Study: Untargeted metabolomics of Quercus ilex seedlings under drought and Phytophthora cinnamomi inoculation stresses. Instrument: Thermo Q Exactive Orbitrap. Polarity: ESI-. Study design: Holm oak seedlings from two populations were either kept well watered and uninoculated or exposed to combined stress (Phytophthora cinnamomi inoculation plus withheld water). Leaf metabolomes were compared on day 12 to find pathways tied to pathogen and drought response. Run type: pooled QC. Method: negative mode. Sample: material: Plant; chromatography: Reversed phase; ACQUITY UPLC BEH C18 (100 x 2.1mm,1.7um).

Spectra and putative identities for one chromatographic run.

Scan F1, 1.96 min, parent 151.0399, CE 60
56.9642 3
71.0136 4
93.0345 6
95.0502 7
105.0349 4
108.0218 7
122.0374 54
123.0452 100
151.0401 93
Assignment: Assigned ions: 123.0452 C7H7O2-, 105.0349 C7H5O-, 95.0502 C6H7O-, 93.0345 C6H5O-. Composition C8H7O3-; not identified further. (p = 1.00)

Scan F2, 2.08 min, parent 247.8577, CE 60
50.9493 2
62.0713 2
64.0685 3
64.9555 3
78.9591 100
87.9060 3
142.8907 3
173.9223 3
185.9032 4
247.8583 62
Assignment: Unknown.

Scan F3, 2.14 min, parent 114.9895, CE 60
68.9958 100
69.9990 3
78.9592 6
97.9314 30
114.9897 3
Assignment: No annotation.

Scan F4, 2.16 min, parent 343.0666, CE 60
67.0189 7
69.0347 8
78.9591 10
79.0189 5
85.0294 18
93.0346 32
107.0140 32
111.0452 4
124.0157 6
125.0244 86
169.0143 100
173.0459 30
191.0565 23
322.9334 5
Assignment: Fragment formulas: 169.0143 C7H5O5-, 125.0244 C6H5O3-. Composition C14H15O10-; not identified further. Class: Organooxygen compounds. (p = 1.00)

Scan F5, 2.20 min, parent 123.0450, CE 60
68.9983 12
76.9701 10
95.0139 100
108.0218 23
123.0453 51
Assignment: Fragments: 95.0139 C5H3O2-, 68.9983 C3HO2-. Composition C7H7O2-; not identified further. Class: Phenols. Possibly formed in the source. (p = 1.00)

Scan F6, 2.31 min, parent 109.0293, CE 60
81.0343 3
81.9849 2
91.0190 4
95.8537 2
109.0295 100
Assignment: C6H5O2-; most likely C6H6O2 as [M-H]-. No structure assigned. (p = 0.98).
Chance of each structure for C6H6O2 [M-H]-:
Catechol, Oc1ccccc1O 0.34
Hydroquinone, Oc1ccc(O)cc1 0.05
something else 0.61

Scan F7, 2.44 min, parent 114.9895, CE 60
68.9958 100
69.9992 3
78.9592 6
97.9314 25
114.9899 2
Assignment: Unknown.

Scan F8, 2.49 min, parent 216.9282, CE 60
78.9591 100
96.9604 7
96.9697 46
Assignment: Unknown.

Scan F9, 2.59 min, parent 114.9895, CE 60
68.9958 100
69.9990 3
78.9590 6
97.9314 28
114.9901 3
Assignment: Unassigned.

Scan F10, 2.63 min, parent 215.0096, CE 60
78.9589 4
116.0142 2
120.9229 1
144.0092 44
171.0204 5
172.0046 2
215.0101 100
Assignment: C10H3N2O4-; most likely C10H4N2O4 as [M-H]-. No structure assigned. (p = 0.99).
Chance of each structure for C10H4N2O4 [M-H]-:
pyrrolo[3,4-f]isoindole-1,3,5,7-tetrone, O=c1[nH]c(=O)c2cc3c(=O)[nH]c(=O)c3cc12 0.49
pyrrolo[3,4-e]isoindole-1,3,6,8-tetrone, O=c1[nH]c(=O)c2c1ccc1c(=O)[nH]c(=O)c12 0.11
3,5-diiminofuro[3,4-f][2]benzofuran-1,7-dione, N=c1oc(=O)c2cc3c(=O)oc(=N)c3cc12 0.04
something else 0.36

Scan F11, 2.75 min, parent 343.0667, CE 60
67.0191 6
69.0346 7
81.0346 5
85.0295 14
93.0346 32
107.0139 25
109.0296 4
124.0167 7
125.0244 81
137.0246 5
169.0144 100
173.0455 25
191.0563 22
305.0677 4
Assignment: Fragment formulas: 191.0563 C7H11O6-, 173.0455 C7H9O5-, 169.0144 C7H5O5-, 125.0244 C6H5O3-, 93.0346 C6H5O-, 85.0295 C4H5O2-. Composition C14H15O10-; not identified further. Class: Organooxygen compounds. (p = 1.00)

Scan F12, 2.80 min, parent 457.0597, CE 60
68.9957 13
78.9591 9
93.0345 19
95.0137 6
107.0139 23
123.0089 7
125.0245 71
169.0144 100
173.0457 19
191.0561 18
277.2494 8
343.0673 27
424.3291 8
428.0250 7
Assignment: Composition C16H16F3O12-; not identified further. Class: Organooxygen compounds. Another ion of the same compound would help confirm this. (p = 0.98)

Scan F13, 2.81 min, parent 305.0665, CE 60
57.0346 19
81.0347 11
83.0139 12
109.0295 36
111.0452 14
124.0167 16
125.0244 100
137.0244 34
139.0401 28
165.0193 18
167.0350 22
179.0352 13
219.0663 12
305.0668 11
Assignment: Main product ions: 167.0350 C8H7O4-, 139.0401 C7H7O3-, 137.0244 C7H5O3-, 125.0244 C6H5O3-, 109.0295 C6H5O2-, 57.0346 C3H5O-. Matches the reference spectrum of Epigallocatechin. Formula C15H14O7, ion [M-H]-, structure Oc1cc(O)c2c(c1)OC(c1cc(O)c(O)c(O)c1)C(O)C2. Belongs to Flavonoids.

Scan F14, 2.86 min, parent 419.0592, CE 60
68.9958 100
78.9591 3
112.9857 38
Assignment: Composition C17H14F3O9-; not identified further. Another ion of the same compound would help confirm this. (p = 0.98)

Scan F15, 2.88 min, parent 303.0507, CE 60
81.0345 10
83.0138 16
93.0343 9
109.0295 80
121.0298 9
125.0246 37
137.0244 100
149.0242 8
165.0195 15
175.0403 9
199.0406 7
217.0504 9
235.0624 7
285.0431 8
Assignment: Fragment formulas: 137.0244 C7H5O3-, 109.0295 C6H5O2-. C15H11O7-; most likely C15H12O7 as [M-H]-. No structure assigned. (p = 0.98).
Chance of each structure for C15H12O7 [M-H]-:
5,7-dihydroxy-2-(3,4,5-trihydroxyphenyl)-4H-chromen-3-one, O=C1Cc2c(O)cc(O)cc2OC1c1cc(O)c(O)c(O)c1 (in silico) 0.06
2-(3,4-dihydroxyphenyl)-2,5,7-trihydroxy-4H-chromen-3-one, O=C1Cc2c(O)cc(O)cc2OC1(O)c1ccc(O)c(O)c1 0.05
something else 0.89

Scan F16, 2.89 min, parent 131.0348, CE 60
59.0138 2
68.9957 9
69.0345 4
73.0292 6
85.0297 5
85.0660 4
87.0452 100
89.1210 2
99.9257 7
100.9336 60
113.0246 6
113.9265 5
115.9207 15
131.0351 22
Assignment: Peaks explained: 113.0246 C5H5O3-, 87.0452 C4H7O2-, 85.0297 C4H5O2-, 73.0292 C3H5O2-. Composition C5H7O4-; not identified further. Class: Fatty Acyls. (p = 1.00)

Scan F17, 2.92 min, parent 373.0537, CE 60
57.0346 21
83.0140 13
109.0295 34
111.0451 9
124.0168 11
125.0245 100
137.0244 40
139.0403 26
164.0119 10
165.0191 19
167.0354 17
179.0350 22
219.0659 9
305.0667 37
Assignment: Composition C16H14NaO9-; not identified further. Another ion of the same compound would help confirm this. (p = 0.92)

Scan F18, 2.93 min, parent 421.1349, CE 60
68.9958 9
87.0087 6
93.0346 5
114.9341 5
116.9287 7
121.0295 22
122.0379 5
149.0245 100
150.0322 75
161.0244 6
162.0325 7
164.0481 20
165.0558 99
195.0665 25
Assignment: Composition C17H25O12-; not identified further. Class: Organooxygen compounds. (p = 0.99)

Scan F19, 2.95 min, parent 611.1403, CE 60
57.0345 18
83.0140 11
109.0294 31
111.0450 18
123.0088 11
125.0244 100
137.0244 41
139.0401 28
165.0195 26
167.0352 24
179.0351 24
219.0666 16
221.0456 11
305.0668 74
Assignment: Fragments: 305.0668 C15H13O7-, 165.0195 C8H5O4-, 139.0401 C7H7O3-, 137.0244 C7H5O3-, 125.0244 C6H5O3-, 109.0294 C6H5O2-. Composition C30H27O14-; not identified further. (p = 1.00)

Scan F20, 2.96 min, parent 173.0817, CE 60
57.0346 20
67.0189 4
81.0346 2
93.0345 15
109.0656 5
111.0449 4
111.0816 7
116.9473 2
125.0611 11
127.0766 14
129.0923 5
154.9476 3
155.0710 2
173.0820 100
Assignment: Assigned ions: 129.0923 C7H13O2-, 127.0766 C7H11O2-, 125.0611 C7H9O2-, 111.0816 C7H11O-, 93.0345 C6H5O-, 57.0346 C3H5O-. Composition C8H13O4-; not identified further. (p = 0.99)

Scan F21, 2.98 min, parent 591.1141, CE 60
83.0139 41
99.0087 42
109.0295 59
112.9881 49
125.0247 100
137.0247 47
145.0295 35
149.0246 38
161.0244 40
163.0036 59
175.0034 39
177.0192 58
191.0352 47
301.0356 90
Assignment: Assigned ions: 301.0356 C15H9O7-, 177.0192 C9H5O4-, 125.0247 C6H5O3-, 109.0295 C6H5O2-. Tentative composition C30H23O13-. (p = 0.89)

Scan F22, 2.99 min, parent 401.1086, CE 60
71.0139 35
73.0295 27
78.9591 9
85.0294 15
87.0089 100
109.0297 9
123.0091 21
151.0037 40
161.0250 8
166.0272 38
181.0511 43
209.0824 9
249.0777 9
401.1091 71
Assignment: Tentative composition C17H21O11-. (p = 0.83).
Chance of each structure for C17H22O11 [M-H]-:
COc1cc(C2OC3OC(C(=O)O)C(O)C(O)C3OC2CO)cc(OC)c1O (in silico) 0.06
COc1cc(C2OC3C(OC2CO)OC(C(=O)O)C(O)C3O)cc(OC)c1O (in silico) 0.05
something else 0.89

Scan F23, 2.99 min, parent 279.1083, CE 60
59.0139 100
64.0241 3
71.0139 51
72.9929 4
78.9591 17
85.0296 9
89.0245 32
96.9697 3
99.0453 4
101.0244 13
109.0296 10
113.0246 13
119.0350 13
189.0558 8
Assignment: Peaks explained: 71.0139 C3H3O2-, 59.0139 C2H3O2-. Composition C11H19O8-; not identified further. (p = 0.94)

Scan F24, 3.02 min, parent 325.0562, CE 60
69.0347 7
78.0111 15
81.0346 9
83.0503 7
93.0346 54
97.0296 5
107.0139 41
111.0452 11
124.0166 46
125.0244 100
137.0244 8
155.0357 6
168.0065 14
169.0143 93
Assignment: Fragments: 169.0143 C7H5O5-, 125.0244 C6H5O3-. C14H13O9-; most likely C14H14O9 as [M-H]-. No structure assigned. Class: Benzene and substituted derivatives. (p = 1.00).
Chance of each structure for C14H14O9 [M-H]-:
5-Galloylshikimic acid, O=C(O)C1=CC(O)C(O)C(OC(=O)c2cc(O)c(O)c(O)c2)C1 0.21
O=C(O)C1=CC(O)C(OC(=O)c2cc(O)c(O)c(O)c2)C(O)C1 0.07
something else 0.72

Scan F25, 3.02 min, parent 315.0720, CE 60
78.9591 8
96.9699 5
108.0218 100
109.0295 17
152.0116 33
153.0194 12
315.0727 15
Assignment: Fragments: 153.0194 C7H5O4-, 109.0295 C6H5O2-. C13H15O9-; most likely C13H16O9 as [M-H]-. No structure assigned. Class: Organooxygen compounds. (p = 0.99).
Chance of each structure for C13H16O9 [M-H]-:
gentisic acid 5-O-beta-glucoside, O=C(O)c1cc(OC2OC(CO)C(O)C(O)C2O)ccc1O 0.15
Protocatechuic acid 4-O-beta-glucoside, O=C(O)c1ccc(OC2OC(CO)C(O)C(O)C2O)c(O)c1 0.04
2,3-dihydroxybenzoic acid 3-O-glucoside, O=C(O)c1cccc(OC2OC(CO)C(O)C(O)C2O)c1O 0.03
2,5-dihydroxybenzoic acid 2-O-glucoside, O=C(O)c1cc(O)ccc1OC1OC(CO)C(O)C(O)C1O 0.03
something else 0.75

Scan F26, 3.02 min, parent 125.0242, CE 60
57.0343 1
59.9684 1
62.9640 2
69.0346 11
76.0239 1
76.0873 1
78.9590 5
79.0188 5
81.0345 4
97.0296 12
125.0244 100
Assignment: Main product ions: 97.0296 C5H5O2-, 79.0188 C5H3O-, 69.0346 C4H5O-. Composition C6H5O3-; not identified further. Class: Phenols. Possibly formed in the source. (p = 1.00)

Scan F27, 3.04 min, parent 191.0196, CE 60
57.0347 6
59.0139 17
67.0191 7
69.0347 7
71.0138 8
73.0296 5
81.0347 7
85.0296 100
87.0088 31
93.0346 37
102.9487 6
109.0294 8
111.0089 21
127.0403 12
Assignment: Peaks explained: 111.0089 C5H3O3-, 87.0088 C3H3O3-, 85.0296 C4H5O2-. Citric acid, O=C(O)CC(O)(CC(=O)O)C(=O)O; C6H8O7, [M-H]-. No standard was run. Class: Carboxylic acids and derivatives. (p = 0.92).
Chance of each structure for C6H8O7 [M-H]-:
Citric acid, O=C(O)CC(O)(CC(=O)O)C(=O)O 0.92
something else 0.08

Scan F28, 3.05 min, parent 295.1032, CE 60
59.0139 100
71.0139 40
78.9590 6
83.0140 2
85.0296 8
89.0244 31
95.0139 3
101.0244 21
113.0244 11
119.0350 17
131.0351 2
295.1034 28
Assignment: Fragment formulas: 89.0244 C3H5O3-, 71.0139 C3H3O2-, 59.0139 C2H3O2-. C11H19O9-; most likely C11H20O9 as [M-H]-. No structure assigned. (p = 0.99)

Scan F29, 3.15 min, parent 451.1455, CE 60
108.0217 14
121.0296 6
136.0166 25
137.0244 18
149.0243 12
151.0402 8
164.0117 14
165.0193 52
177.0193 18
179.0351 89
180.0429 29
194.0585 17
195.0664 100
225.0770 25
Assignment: Fragment formulas: 195.0664 C10H11O4-, 179.0351 C9H7O4-, 165.0193 C8H5O4-. Composition C18H27O13-; not identified further. (p = 0.99)

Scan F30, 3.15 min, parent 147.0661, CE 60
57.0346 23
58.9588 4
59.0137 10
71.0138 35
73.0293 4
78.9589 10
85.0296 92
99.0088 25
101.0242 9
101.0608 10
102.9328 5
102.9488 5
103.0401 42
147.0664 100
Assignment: Main product ions: 103.0401 C4H7O3-, 101.0608 C5H9O2-, 99.0088 C4H3O3-, 85.0296 C4H5O2-, 71.0138 C3H3O2-, 57.0346 C3H5O-. Composition C6H11O4-; not identified further. (p = 1.00)

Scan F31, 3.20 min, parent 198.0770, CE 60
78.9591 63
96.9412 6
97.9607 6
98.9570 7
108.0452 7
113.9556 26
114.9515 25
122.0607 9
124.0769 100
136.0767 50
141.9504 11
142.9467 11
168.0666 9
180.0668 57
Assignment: Fragment formulas: 180.0668 C9H10NO3-, 136.0767 C8H10NO-, 124.0769 C7H10NO-. C9H12NO4-; most likely C9H13NO4 as [M-H]-. No structure assigned. (p = 0.95)

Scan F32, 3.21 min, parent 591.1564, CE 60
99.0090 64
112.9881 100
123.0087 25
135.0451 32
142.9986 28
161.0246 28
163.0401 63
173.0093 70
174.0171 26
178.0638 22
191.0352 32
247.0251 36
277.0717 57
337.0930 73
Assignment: Tentative composition C24H31O17-. (p = 0.78)

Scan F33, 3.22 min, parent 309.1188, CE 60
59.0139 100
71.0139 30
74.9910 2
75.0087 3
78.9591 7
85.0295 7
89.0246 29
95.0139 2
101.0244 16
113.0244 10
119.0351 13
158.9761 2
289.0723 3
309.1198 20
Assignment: Assigned ions: 119.0351 C4H7O4-, 113.0244 C5H5O3-, 101.0244 C4H5O3-, 89.0246 C3H5O3-, 71.0139 C3H3O2-, 59.0139 C2H3O2-. C12H21O9-; most likely C12H22O9 as [M-H]-. No structure assigned. (p = 0.97)
